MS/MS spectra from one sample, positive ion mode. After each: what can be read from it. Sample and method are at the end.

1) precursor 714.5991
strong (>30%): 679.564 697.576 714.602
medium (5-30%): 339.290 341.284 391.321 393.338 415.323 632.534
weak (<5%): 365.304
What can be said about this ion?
Level 3: DG 42:6 | C45H76O5 | [M+NH4]+. RT = 8.2 min.
Assigned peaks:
  339.290 C21H39O3+
  341.284 C24H37O+
  365.304 C23H41O3+
  391.321 C25H43O3+
  393.338 C25H45O3+
  415.323 C27H43O3+
  632.534 C43H70NO2+ loss of C2H10O3
  679.564 C45H75O4+ loss of H2O + NH3
  697.576 C45H77O5+ loss of NH3
  714.602 C45H80NO5+ (precursor)

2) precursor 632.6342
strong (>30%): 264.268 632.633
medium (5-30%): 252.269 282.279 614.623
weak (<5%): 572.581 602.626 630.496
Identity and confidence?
[M+H-H2O]+ of Cer 18:1;O2/24:0, C42H83NO3 (rule-based lipid annotation). Double-bond positions are not determined. RT = 8.2 min.
Assigned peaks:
  252.269 C17H34N+
  264.268 C18H34N+
  282.279 C18H36NO+
  572.581 C39H74NO+ loss of C3H8O
  602.626 C41H80NO+ loss of CH2O
  614.623 C42H80NO+ loss of H2O
  632.633 C42H82NO2+ (precursor)

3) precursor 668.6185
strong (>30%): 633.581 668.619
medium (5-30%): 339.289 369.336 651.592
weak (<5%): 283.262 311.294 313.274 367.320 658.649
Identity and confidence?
DG 18:1_20:0, C41H78O5, [M+NH4]+; diacylglycerol by its class-specific fragments. RT = 8.9 min.
Assigned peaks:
  339.289 C21H39O3+
  369.336 C23H45O3+
  633.581 C41H77O4+ loss of H2O + NH3
  651.592 C41H79O5+ loss of NH3
  668.619 C41H82NO5+ (precursor)

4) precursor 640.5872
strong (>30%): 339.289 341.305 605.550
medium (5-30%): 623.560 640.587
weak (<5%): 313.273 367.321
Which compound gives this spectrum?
Head-group and chain ions give diacylglycerol: DG 18:0_18:1, C39H74O5, [M+NH4]+. Double-bond positions are not determined. RT = 8.5 min.
Assigned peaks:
  339.289 C21H39O3+
  341.305 C21H41O3+
  605.550 C39H73O4+ loss of H2O + NH3
  623.560 C39H75O5+ loss of NH3
  640.587 C39H78NO5+ (precursor)

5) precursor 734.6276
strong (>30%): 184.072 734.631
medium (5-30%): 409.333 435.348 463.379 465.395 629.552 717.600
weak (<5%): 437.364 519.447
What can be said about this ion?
Level 3: TG 42:3 | C45H80O6 | [M+NH4]+. RT = 9.1 min.
Assigned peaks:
  409.333 C25H45O4+
  435.348 C27H47O4+
  437.364 C27H49O4+
  463.379 C29H51O4+
  465.395 C29H53O4+
  629.552 C41H73O4+
  717.600 C45H81O6+ loss of NH3
  734.631 C45H84NO6+ (precursor)

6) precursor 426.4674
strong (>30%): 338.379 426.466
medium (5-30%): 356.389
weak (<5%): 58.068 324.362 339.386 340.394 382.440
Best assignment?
The ion is C28H60NO+. Class: Organonitrogen compounds. RT = 9.5 min.
Assigned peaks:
  338.379 C23H48N+ loss of C5H12O
  340.394 C23H50N+ loss of C5H10O
  356.389 C23H50NO+ loss of C5H10
  382.440 C26H56N+ loss of C2H4O
  426.466 C28H60NO+ (precursor)

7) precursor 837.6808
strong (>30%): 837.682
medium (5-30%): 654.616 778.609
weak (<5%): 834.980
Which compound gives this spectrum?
[M+Na]+ of SM 42:1;O2, C47H95N2O6P. RT = 8.4 min.
Assigned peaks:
  778.609 C44H86NNaO6P+ loss of C3H9N
  837.682 C47H95N2NaO6P+ (precursor)

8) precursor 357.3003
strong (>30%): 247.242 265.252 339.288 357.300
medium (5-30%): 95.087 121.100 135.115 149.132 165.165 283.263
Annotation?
MG 18:1, C21H40O4, [M+H]+ (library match). Double-bond position and branching are not determined. (monoacylglycerol). RT = 8.1 min.
Assigned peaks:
  95.087 C7H11+
  121.100 C9H13+
  135.115 C10H15+
  149.132 C11H17+
  247.242 C18H31+
  265.252 C18H33O+ loss of C3H8O3
  283.263 C18H35O2+ loss of C3H6O2
  339.288 C21H39O3+ loss of H2O
  357.300 C21H41O4+ (precursor)

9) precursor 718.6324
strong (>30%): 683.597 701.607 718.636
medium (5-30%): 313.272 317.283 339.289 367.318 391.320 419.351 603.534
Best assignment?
Best ion formula, uncertain: C45H84NO5+. RT = 8.8 min.
Assigned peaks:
  313.272 C19H37O3+
  317.283 C22H37O+
  339.289 C21H39O3+
  367.318 C23H43O3+
  391.320 C25H43O3+
  419.351 C27H47O3+
  603.534 C39H71O4+
  683.597 C45H79O4+ loss of H2O + NH3
  701.607 C45H81O5+ loss of NH3
  718.636 C45H84NO5+ (precursor)

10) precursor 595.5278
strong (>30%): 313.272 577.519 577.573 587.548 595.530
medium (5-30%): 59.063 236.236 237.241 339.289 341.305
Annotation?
Ion C37H71O5+, likely [M+H]+ of C37H70O5; structure open. Class: Glycerolipids. RT = 8.0 min.
Assigned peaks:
  313.272 C19H37O3+
  339.289 C21H39O3+
  341.305 C21H41O3+
  577.519 C37H69O4+ loss of H2O
  595.530 C37H71O5+ (precursor)

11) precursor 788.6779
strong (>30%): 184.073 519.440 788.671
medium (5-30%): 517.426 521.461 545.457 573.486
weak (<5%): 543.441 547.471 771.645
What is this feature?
Level 3: TG 46:4 | C49H86O6 | [M+NH4]+. RT = 9.6 min.
Assigned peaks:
  517.426 C33H57O4+
  519.440 C33H59O4+
  543.441 C35H59O4+
  545.457 C35H61O4+
  547.471 C35H63O4+
  573.486 C37H65O4+
  771.645 C49H87O6+ loss of NH3
  788.671 C49H90NO6+ (precursor)

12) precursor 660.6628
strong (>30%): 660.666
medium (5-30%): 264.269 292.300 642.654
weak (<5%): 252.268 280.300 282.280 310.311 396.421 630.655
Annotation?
Lipid: Cer 44:1;O2 (C44H87NO3, [M+H-H2O]+). RT = 9.3 min.
Assigned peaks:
  252.268 C17H34N+
  264.269 C18H34N+
  280.300 C19H38N+
  282.280 C18H36NO+
  292.300 C20H38N+
  310.311 C20H40NO+
  630.655 C43H84NO+ loss of CH2O
  642.654 C44H84NO+ loss of H2O
  660.666 C44H86NO2+ (precursor)

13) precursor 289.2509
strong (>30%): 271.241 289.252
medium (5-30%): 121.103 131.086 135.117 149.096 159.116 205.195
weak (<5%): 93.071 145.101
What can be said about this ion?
The ion is C20H33O+. Class: Fatty Acyls. RT = 8.5 min.
Assigned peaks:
  93.071 C7H9+
  131.086 C10H11+
  135.117 C10H15+
  145.101 C11H13+
  149.096 C10H13O+
  159.116 C12H15+
  205.195 C15H25+ loss of C5H8O
  271.241 C20H31+ loss of H2O
  289.252 C20H33O+ (precursor)

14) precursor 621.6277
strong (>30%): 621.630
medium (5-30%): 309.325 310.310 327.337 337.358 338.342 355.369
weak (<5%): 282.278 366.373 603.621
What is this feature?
Ion C40H81N2O2+, likely [M+H]+ of C40H80N2O2; structure open. RT = 8.7 min.
Assigned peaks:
  282.278 C18H36NO+
  309.325 C20H41N2+
  310.310 C20H40NO+
  327.337 C20H43N2O+
  337.358 C22H45N2+
  338.342 C22H44NO+
  355.369 C22H47N2O+
  366.373 C24H48NO+
  603.621 C40H79N2O+ loss of H2O
  621.630 C40H81N2O2+ (precursor)
Possible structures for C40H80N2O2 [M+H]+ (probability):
  21% CCCCCCCCCCCCCCCCCCCC(=O)NCCNC(=O)CCCCCCCCCCCCCCCCC (in silico)
  79% other

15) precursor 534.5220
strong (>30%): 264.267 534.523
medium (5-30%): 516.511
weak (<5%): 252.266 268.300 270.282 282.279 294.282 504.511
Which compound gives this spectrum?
Head-group and chain ions give ceramide: Cer 18:1;O2/17:0, C35H69NO3, [M+H-H2O]+. RT = 8.5 min.
Assigned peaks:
  264.267 C18H34N+
  268.300 C18H38N+
  282.279 C18H36NO+
  516.511 C35H66NO+ loss of H2O
  534.523 C35H68NO2+ (precursor)

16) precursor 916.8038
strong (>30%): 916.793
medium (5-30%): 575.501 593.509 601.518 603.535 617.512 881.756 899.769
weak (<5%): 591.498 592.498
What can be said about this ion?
Ion C57H106NO7+, likely [M+NH4]+ of C57H102O7; structure open. Class: Glycerolipids. RT = 9.5 min.
Assigned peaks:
  575.501 C37H67O4+
  591.498 C37H67O5+
  593.509 C37H69O5+
  601.518 C39H69O4+
  603.535 C39H71O4+
  617.512 C39H69O5+
  881.756 C57H101O6+ loss of H2O + NH3
  899.769 C57H103O7+ loss of NH3
  916.793 C57H106NO7+ (precursor)

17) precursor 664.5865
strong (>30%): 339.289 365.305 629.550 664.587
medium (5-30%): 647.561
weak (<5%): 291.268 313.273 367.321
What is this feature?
Level 3: DG 18:1_20:2 | C41H74O5 | [M+NH4]+. RT = 8.2 min.
Assigned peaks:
  339.289 C21H39O3+
  365.305 C23H41O3+
  629.550 C41H73O4+ loss of H2O + NH3
  647.561 C41H75O5+ loss of NH3
  664.587 C41H78NO5+ (precursor)

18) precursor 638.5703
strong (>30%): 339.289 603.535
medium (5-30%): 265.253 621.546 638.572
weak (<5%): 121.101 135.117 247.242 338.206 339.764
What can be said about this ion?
diacylglycerol; DG 18:1_18:1; C39H72O5; [M+NH4]+. RT = 8.0 min.
Assigned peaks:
  265.253 C18H33O+
  339.289 C21H39O3+
  603.535 C39H71O4+ loss of H2O + NH3
  621.546 C39H73O5+ loss of NH3
  638.572 C39H76NO5+ (precursor)

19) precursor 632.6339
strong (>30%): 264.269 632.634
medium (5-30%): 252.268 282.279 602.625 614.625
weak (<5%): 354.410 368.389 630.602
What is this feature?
The ion is C42H82NO2+. Class: Sphingolipids. RT = 8.9 min.
Assigned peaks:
  252.268 C17H34N+
  264.269 C18H34N+
  282.279 C18H36NO+
  368.389 C24H50NO+
  602.625 C41H80NO+ loss of CH2O
  614.625 C42H80NO+ loss of H2O
  632.634 C42H82NO2+ (precursor)

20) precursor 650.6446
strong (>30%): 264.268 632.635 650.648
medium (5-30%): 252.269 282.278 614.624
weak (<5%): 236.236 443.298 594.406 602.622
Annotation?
ceramide; Cer 18:1;O2/24:0; C42H83NO3; [M+H]+. RT = 9.0 min.
Assigned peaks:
  252.269 C17H34N+
  264.268 C18H34N+
  282.278 C18H36NO+
  614.624 C42H80NO+ loss of 2 H2O
  632.635 C42H82NO2+ loss of H2O
  650.648 C42H84NO3+ (precursor)

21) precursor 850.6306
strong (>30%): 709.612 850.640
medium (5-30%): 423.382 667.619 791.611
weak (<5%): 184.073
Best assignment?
PE 44:5, C49H88NO8P, [M+H]+; phosphatidylethanolamine by its class-specific fragments. Sum composition; the individual chains are not resolved. RT = 8.1 min.
Assigned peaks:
  423.382 C27H51O3+
  709.612 C47H81O4+
  850.640 C49H89NO8P+ (precursor)

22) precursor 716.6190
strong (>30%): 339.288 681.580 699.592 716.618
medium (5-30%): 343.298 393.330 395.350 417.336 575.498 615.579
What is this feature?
Fragments are those of a diacylglycerol. Mass fits DG 18:1_24:4, C45H78O5, as [M+NH4]+. Double-bond positions are not determined. RT = 8.6 min.
Assigned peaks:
  339.288 C21H39O3+
  343.298 C24H39O+
  395.350 C25H47O3+
  417.336 C27H45O3+
  575.498 C37H67O4+
  681.580 C45H77O4+ loss of H2O + NH3
  699.592 C45H79O5+ loss of NH3
  716.618 C45H82NO5+ (precursor)

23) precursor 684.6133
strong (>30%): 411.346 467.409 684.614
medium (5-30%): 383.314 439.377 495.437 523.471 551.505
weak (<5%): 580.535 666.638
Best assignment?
Lipid: TG 38:0 (C41H78O6, [M+NH4]+). RT = 9.1 min.
Assigned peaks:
  383.314 C23H43O4+
  411.346 C25H47O4+
  439.377 C27H51O4+
  467.409 C29H55O4+
  495.437 C31H59O4+
  523.471 C33H63O4+
  551.505 C35H67O4+
  684.614 C41H82NO6+ (precursor)

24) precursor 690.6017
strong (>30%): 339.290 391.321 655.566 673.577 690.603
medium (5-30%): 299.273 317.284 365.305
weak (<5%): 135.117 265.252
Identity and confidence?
Head-group and chain ions give diacylglycerol: DG 18:1_22:3, C43H76O5, [M+NH4]+. Double-bond positions are not determined. RT = 8.3 min.
Assigned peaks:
  299.273 C22H35+
  317.284 C22H37O+
  339.290 C21H39O3+
  365.305 C23H41O3+
  391.321 C25H43O3+
  655.566 C43H75O4+ loss of H2O + NH3
  673.577 C43H77O5+ loss of NH3
  690.603 C43H80NO5+ (precursor)

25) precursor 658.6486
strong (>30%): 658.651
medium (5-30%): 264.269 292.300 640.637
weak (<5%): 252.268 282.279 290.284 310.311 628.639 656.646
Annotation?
ceramide; Cer 44:2;O2; C44H85NO3; [M+H-H2O]+. RT = 8.9 min.
Assigned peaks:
  252.268 C17H34N+
  264.269 C18H34N+
  282.279 C18H36NO+
  290.284 C20H36N+
  292.300 C20H38N+
  310.311 C20H40NO+
  628.639 C43H82NO+ loss of CH2O
  640.637 C44H82NO+ loss of H2O

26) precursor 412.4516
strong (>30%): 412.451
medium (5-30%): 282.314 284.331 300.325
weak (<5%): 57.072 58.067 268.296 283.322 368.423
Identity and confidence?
Ion C27H58NO+, likely [M]+ of C27H58NO; structure open. Class: Organonitrogen compounds. RT = 9.1 min.
Assigned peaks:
  282.314 C19H40N+
  284.331 C19H42N+
  300.325 C19H42NO+
  412.451 C27H58NO+ (precursor)

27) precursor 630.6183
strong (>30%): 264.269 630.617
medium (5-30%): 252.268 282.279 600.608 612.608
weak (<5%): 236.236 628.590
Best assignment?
The ion is C42H80NO2+. Class: Sphingolipids. RT = 8.5 min.
Assigned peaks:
  252.268 C17H34N+
  264.269 C18H34N+
  282.279 C18H36NO+
  600.608 C41H78NO+ loss of CH2O
  612.608 C42H78NO+ loss of H2O
  630.617 C42H80NO2+ (precursor)

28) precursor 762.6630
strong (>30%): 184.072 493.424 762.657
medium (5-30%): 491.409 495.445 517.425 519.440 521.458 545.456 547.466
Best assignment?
triacylglycerol; TG 44:3; C47H84O6; [M+NH4]+. RT = 9.5 min.
Assigned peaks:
  491.409 C31H55O4+
  493.424 C31H57O4+
  517.425 C33H57O4+
  519.440 C33H59O4+
  521.458 C33H61O4+
  545.456 C35H61O4+
  762.657 C47H88NO6+ (precursor)

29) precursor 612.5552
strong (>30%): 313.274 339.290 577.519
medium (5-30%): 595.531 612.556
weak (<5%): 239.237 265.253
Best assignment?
Lipid: DG 16:0_18:1 (C37H70O5, [M+NH4]+). Chain lengths come from the fragments; sn-positions and double-bond positions are open. RT = 8.0 min.
Assigned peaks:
  313.274 C19H37O3+
  339.290 C21H39O3+
  577.519 C37H69O4+ loss of H2O + NH3
  595.531 C37H71O5+ loss of NH3
  612.556 C37H74NO5+ (precursor)

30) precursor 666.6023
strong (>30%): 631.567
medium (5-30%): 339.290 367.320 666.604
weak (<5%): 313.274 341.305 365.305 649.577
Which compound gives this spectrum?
Head-group and chain ions give diacylglycerol: DG 18:1_20:1, C41H76O5, [M+NH4]+. Double-bond positions are not determined. RT = 8.6 min.
Assigned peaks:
  339.290 C21H39O3+
  367.320 C23H43O3+
  631.567 C41H75O4+ loss of H2O + NH3
  649.577 C41H77O5+ loss of NH3
  666.604 C41H80NO5+ (precursor)

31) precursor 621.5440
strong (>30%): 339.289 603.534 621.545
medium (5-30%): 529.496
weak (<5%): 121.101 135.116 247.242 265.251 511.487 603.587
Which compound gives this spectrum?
Ion C39H73O5+, likely [M+H]+ of C39H72O5; structure open. Class: Glycerolipids. RT = 8.1 min.
Assigned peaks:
  247.242 C18H31+
  265.251 C18H33O+
  339.289 C21H39O3+
  529.496 C36H65O2+ loss of C3H8O3
  603.534 C39H71O4+ loss of H2O

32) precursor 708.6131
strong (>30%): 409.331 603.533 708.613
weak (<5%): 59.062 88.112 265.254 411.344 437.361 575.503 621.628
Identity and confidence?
[M+NH4]+ of TG 40:2, C43H78O6 (rule-based lipid annotation). RT = 8.9 min.
Assigned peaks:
  409.331 C25H45O4+
  437.361 C27H49O4+
  603.533 C39H71O4+
  708.613 C43H82NO6+ (precursor)

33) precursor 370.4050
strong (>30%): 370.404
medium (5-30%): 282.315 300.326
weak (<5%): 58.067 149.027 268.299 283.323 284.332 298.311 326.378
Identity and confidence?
The ion is C24H52NO+. Class: Organonitrogen compounds. RT = 8.4 min.
Assigned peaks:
  282.315 C19H40N+ loss of C5H12O
  284.332 C19H42N+ loss of C5H10O
  300.326 C19H42NO+ loss of C5H10
  370.404 C24H52NO+ (precursor)

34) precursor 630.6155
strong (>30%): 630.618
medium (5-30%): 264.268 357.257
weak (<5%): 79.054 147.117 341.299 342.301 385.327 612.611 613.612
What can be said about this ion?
[M+H-H2O]+ of Cer 18:1;O2/24:1, C42H81NO3 (rule-based lipid annotation). RT = 9.0 min.
Assigned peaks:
  79.054 C6H7+
  147.117 C11H15+
  264.268 C18H34N+
  612.611 C42H78NO+ loss of H2O
  630.618 C42H80NO2+ (precursor)

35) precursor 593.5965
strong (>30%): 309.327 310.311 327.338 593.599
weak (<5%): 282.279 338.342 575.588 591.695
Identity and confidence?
The ion is C38H77N2O2+. Class: Fatty Acyls. RT = 8.7 min.
Assigned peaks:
  309.327 C20H41N2+
  310.311 C20H40NO+
  327.338 C20H43N2O+
  575.588 C38H75N2O+ loss of H2O
  593.599 C38H77N2O2+ (precursor)

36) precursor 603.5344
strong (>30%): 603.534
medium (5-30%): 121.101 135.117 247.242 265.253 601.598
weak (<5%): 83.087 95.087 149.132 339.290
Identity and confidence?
Ion C39H71O4+, likely [M+H-H2O]+ of C39H72O5; structure open. Class: Glycerolipids. RT = 8.1 min.
Assigned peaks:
  95.087 C7H11+
  121.101 C9H13+
  135.117 C10H15+
  149.132 C11H17+
  247.242 C18H31+
  265.253 C18H33O+
  339.290 C21H39O3+
  603.534 C39H71O4+ (precursor)

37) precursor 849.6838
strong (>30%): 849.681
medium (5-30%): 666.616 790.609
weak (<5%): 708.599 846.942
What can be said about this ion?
[M+Na]+ of SM 43:2;O2, C48H95N2O6P. RT = 8.0 min.
Assigned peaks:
  790.609 C45H86NNaO6P+ loss of C3H9N
  849.681 C48H95N2NaO6P+ (precursor)

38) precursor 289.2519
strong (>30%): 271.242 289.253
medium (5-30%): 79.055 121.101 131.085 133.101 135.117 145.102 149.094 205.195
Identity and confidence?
The ion is C20H33O+. Class: Fatty Acyls. RT = 7.9 min.
Assigned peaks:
  79.055 C6H7+
  121.101 C9H13+
  131.085 C10H11+
  133.101 C10H13+
  135.117 C10H15+
  145.102 C11H13+
  205.195 C15H25+ loss of C5H8O
  271.242 C20H31+ loss of H2O
  289.253 C20H33O+ (precursor)

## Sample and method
Organism: Homo sapiens
Genotype: empty vector
Medium: delipidated serum DMEM
Method: QTOF positive mode
Material: cells
Dose: 200 uM
Time: 24 h
Strain: Huh7 Lok cell line
Treatment: oleic acid
Study: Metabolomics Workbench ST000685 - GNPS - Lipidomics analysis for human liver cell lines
